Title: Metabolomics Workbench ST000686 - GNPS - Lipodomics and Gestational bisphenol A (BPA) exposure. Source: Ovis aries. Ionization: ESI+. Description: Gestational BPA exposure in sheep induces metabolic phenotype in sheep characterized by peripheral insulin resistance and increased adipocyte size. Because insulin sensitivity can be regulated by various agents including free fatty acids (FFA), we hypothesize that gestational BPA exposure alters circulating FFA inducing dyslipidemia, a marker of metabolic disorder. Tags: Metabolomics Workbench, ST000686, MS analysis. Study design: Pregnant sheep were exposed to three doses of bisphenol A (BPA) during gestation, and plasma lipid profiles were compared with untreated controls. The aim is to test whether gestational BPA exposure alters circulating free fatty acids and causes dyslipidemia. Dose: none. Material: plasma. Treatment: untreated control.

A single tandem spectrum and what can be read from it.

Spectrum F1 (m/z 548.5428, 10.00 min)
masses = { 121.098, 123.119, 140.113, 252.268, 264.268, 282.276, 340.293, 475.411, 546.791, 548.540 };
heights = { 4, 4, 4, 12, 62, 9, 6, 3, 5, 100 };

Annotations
F1 (548.5428): ceramide; Cer 18:1;O2/18:0; C36H71NO3; [M+H-H2O]+.
Fragment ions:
- 548.540 C36H70NO2+ (precursor)
- 264.268 C18H34N+
- 252.268 C17H34N+
